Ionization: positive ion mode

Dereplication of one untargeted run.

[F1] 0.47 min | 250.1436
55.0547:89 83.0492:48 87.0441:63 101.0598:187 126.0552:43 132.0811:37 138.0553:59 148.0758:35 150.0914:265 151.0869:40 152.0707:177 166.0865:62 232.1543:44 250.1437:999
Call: Composition C14H20NO3+; not identified further.

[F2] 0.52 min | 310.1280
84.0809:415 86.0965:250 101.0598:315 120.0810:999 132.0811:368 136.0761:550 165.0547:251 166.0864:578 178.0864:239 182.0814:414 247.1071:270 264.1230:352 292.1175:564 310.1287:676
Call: Peaks explained: 166.0864 C9H12NO2+, 120.0810 C8H10N+. Ion formula probably C15H20NO6+.

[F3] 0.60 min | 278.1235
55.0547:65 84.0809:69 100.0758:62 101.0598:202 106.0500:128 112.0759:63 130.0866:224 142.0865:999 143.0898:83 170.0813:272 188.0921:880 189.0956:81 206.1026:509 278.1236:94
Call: Peaks explained: 206.1026 C8H16NO5+, 188.0921 C8H14NO4+, 170.0813 C8H12NO3+, 142.0865 C7H12NO2+, 130.0866 C6H12NO2+, 101.0598 C5H9O2+. Ion C11H20NO7+, likely [M+H]+ of C11H19NO7; structure open. Likely class: Carboxylic acids and derivatives.

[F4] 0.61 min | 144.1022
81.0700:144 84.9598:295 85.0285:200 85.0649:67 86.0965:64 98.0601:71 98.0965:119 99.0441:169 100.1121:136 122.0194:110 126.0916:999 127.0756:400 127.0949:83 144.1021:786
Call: Fragments: 127.0756 C7H11O2+, 126.0916 C7H12NO+, 85.0285 C4H5O2+. Composition C7H14NO2+; not identified further.

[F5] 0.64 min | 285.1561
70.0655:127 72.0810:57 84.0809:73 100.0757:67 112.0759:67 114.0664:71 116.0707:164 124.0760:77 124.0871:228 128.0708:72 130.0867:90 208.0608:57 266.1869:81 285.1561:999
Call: Peaks explained: 130.0867 C6H12NO2+, 124.0871 C6H10N3+, 116.0707 C5H10NO2+, 70.0655 C4H8N+. Ion formula probably C12H21N4O4+.

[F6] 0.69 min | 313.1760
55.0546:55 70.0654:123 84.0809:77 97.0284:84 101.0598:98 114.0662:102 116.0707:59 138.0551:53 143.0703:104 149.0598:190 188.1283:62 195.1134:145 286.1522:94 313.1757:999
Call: Ion formula probably C15H25N2O5+.

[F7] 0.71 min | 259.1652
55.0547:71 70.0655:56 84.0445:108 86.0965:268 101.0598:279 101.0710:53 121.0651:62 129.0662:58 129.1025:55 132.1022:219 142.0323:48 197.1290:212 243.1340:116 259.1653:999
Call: Composition C12H23N2O4+; not identified further. Likely class: Carboxylic acids and derivatives.

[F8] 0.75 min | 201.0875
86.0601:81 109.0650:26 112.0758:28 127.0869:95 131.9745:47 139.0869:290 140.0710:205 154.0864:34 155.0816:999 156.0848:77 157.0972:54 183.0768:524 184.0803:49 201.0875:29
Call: Ion C8H13N2O4+, likely [M+H]+ of C8H12N2O4; structure open.

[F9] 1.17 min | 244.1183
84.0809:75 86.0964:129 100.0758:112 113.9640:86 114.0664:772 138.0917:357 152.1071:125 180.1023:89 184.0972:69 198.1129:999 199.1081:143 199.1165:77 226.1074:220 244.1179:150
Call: Main product ions: 226.1074 C11H16NO4+, 198.1129 C10H16NO3+, 138.0917 C8H12NO+, 86.0964 C5H12N+. Ion C11H18NO5+, likely [M+H]+ of C11H17NO5; structure open. Likely class: Carboxylic acids and derivatives.
Possible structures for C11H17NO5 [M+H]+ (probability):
- O=C(O)CCCC(C(=O)O)N1CCCCC1=O (in silico) 8%
- CC(C)C(NC(=O)CC=CCC(=O)O)C(=O)O (in silico) 5%
- none of these 87%

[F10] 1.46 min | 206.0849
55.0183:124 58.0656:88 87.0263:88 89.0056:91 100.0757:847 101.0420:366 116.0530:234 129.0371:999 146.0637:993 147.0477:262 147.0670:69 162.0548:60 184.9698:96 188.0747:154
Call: Fragments: 146.0637 C6H12NOS+, 129.0371 C6H9OS+. Ion C8H16NO3S+, likely [M+H]+ of C8H15NO3S; structure open. Likely class: Carboxylic acids and derivatives.
Possible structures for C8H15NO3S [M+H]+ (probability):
- 3-[(2R)-2-acetamidopropyl]sulfanylpropanoic acid, CC(=O)NC(C)CSCCC(=O)O 12%
- 3-(3-acetamidopropylsulfanyl)propanoic acid, CC(=O)NCCCSCCC(=O)O 8%
- none of these 80%

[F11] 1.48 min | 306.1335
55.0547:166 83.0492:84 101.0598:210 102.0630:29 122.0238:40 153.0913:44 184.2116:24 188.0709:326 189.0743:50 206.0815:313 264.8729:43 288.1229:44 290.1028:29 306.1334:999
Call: Assigned ions: 288.1229 C16H18NO4+, 206.0815 C11H12NO3+, 188.0709 C11H10NO2+, 101.0598 C5H9O2+, 83.0492 C5H7O+, 55.0547 C4H7+. Ion formula probably C16H20NO5+.

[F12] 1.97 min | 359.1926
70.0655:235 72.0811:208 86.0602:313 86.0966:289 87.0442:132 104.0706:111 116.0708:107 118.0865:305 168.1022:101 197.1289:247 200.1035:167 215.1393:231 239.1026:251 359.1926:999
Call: Peaks explained: 239.1026 C11H15N2O4+, 197.1289 C10H17N2O2+, 118.0865 C5H12NO2+, 86.0966 C5H12N+, 86.0602 C4H8NO+, 70.0655 C4H8N+. Level 4: C15H26N4O6 | [M+H]+.

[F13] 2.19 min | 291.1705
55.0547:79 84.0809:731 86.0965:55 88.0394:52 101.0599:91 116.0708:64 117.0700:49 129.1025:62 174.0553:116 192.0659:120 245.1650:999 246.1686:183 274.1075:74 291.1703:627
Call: Peaks explained: 245.1650 C15H21N2O+, 192.0659 C10H10NO3+, 174.0553 C10H8NO2+, 84.0809 C5H10N+. Ion C16H23N2O3+, likely [M+H]+ of C16H22N2O3; structure open. Likely class: Carboxylic acids and derivatives.
Possible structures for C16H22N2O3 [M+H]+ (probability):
- O=C(O)C(CCc1ccccc1)NC1CCCCNC1=O (in silico) 15%
- none of these 85%

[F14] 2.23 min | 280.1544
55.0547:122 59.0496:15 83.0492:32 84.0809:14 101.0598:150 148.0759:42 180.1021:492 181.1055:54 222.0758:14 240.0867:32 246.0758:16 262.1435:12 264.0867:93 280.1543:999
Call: Fragments: 180.1021 C10H14NO2+, 101.0598 C5H9O2+, 55.0547 C4H7+. Composition C15H22NO4+; not identified further.

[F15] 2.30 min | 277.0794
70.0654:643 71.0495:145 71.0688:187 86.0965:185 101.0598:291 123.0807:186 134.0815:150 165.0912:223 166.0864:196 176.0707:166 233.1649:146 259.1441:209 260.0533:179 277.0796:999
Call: Composition C11H14N2NaO5+; not identified further. This ion alone may not settle the call.

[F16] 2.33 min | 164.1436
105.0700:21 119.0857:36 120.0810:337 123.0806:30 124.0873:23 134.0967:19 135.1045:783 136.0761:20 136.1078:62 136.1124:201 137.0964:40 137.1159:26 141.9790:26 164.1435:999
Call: Main product ions: 136.1124 C9H14N+, 120.0810 C8H10N+, 119.0857 C9H11+. Ion C11H18N+, likely [M+H]+ of C11H17N; structure open. Likely class: Benzene and substituted derivatives.
Possible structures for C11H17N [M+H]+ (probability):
- N,N-diethyl-3-methylaniline, CCN(CC)c1cccc(C)c1 48%
- N,N-diethyl-4-methylaniline, CCN(CC)c1ccc(C)cc1 4%
- none of these 48%

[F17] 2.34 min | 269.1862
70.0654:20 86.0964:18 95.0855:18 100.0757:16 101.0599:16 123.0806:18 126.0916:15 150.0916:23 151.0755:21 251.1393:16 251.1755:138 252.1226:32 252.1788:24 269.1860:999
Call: Fragments: 251.1755 C14H23N2O2+, 150.0916 C9H12NO+. Ion formula probably C14H25N2O3+.

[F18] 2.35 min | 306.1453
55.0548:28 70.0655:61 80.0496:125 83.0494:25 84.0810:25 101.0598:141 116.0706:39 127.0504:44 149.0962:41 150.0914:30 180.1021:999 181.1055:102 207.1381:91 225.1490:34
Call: Fragment formulas: 207.1381 C13H19O2+, 180.1021 C10H14NO2+, 101.0598 C5H9O2+, 80.0496 C5H6N+. Ion formula probably C15H20N3O4+.
Possible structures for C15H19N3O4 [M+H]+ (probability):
- Cc1cn(C2CC(Cn3cccc3)C(CO)O2)c(=O)[nH]c1=O (in silico) 12%
- none of these 88%

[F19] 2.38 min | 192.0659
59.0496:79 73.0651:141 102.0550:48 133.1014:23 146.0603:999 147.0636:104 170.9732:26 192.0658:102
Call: Composition C10H10NO3+; not identified further. Likely class: Indoles and derivatives.

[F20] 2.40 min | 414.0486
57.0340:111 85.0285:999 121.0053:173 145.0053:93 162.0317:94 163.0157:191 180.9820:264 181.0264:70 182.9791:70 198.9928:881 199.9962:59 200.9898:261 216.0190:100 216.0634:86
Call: Assigned ions: 198.9928 C6H9Cl2O3+, 180.9820 C6H7Cl2O2+, 85.0285 C4H5O2+. [M+NH4]+ of C12H19Cl3O8. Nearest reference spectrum Sucralose, OCC1OC(OC2(CCl)OC(CCl)C(O)C2O)C(O)C(O)C1Cl; the fit is partial, so an isomer is as likely.
